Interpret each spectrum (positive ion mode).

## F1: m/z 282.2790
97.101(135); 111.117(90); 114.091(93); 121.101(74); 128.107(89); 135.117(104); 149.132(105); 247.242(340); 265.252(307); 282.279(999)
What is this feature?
Lipid FA 18:1 amide (C18H35NO, [M+H]+), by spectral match. Observed at 1.4 min.
Peak formulas, by exact mass: m/z 97.101 C7H13+ (C11H23NO lost); m/z 111.117 C8H15+ (C10H21NO lost); m/z 114.091 C6H12NO+ (C12H24 lost); m/z 121.101 C9H13+ (C9H23NO lost); m/z 128.107 C7H14NO+ (C11H22 lost); m/z 135.117 C10H15+ (C8H21NO lost); m/z 149.132 C11H17+ (C7H19NO lost); m/z 247.242 C18H31+ (H2O + NH3 lost); m/z 265.252 C18H33O+ (NH3 lost); m/z 282.279 C18H36NO+ (precursor)

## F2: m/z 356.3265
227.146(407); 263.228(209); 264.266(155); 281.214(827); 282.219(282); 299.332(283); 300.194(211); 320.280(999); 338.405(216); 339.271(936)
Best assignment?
Unknown. Observed at 6.3 min.

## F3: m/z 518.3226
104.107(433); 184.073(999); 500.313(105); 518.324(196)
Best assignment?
Fragments are those of a lysophosphatidylcholine. Mass fits LPC 18:3, C26H48NO7P, as [M+H]+. The chain is known only by its carbons and double bonds. Observed at 6.1 min.
Peak formulas, by exact mass: m/z 104.107 C5H14NO+; m/z 184.073 C5H15NO4P+; m/z 500.313 C26H47NO6P+ (H2O lost); m/z 518.324 C26H49NO7P+ (precursor)

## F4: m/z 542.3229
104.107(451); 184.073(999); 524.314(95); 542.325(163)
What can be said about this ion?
Fragments are those of a lysophosphatidylcholine. Mass fits LPC 20:5, C28H48NO7P, as [M+H]+. The chain is known only by its carbons and double bonds. Observed at 5.9 min.
Peak formulas, by exact mass: m/z 104.107 C5H14NO+; m/z 184.073 C5H15NO4P+; m/z 524.314 C28H47NO6P+ (H2O lost); m/z 542.325 C28H49NO7P+ (precursor)

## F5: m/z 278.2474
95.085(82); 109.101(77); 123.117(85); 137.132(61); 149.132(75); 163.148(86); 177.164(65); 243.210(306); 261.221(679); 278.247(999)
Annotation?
The ion is C18H32NO+. Observed at 5.3 min.
Peak formulas, by exact mass: m/z 95.085 C7H11+ (C11H21NO lost); m/z 109.101 C8H13+ (C10H19NO lost); m/z 123.117 C9H15+ (C9H17NO lost); m/z 137.132 C10H17+ (C8H15NO lost); m/z 149.132 C11H17+ (C7H15NO lost); m/z 163.148 C12H19+ (C6H13NO lost); m/z 177.164 C13H21+ (C5H11NO lost); m/z 243.210 C18H27+ (H2O + NH3 lost); m/z 261.221 C18H29O+ (NH3 lost); m/z 278.247 C18H32NO+ (precursor)

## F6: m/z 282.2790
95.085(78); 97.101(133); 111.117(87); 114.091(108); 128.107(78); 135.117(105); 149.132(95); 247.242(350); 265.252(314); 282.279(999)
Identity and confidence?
C18H35NO, seen as [M+H]+: FA 18:1 amide. Observed at 1.0 min.
Peak formulas, by exact mass: m/z 95.085 C7H11+ (C11H25NO lost); m/z 97.101 C7H13+ (C11H23NO lost); m/z 111.117 C8H15+ (C10H21NO lost); m/z 114.091 C6H12NO+ (C12H24 lost); m/z 128.107 C7H14NO+ (C11H22 lost); m/z 135.117 C10H15+ (C8H21NO lost); m/z 149.132 C11H17+ (C7H19NO lost); m/z 247.242 C18H31+ (H2O + NH3 lost); m/z 265.252 C18H33O+ (NH3 lost); m/z 282.279 C18H36NO+ (precursor)

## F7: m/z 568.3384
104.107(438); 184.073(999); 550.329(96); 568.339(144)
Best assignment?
lysophosphatidylcholine; LPC 22:6; C30H50NO7P; [M+H]+. The chain is known only by its carbons and double bonds. Observed at 6.4 min.
Peak formulas, by exact mass: m/z 104.107 C5H14NO+; m/z 184.073 C5H15NO4P+; m/z 550.329 C30H49NO6P+ (H2O lost); m/z 568.339 C30H51NO7P+ (precursor)

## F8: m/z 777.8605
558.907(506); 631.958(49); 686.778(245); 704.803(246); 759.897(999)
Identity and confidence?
Unknown. Observed at 2.4 min.

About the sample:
Organism or sample type: Homo sapiens
Study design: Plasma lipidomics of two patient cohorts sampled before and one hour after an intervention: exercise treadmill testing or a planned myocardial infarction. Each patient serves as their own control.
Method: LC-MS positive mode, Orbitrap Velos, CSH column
Material: plasma
Extract: modified Folch chloroform/methanol
Study: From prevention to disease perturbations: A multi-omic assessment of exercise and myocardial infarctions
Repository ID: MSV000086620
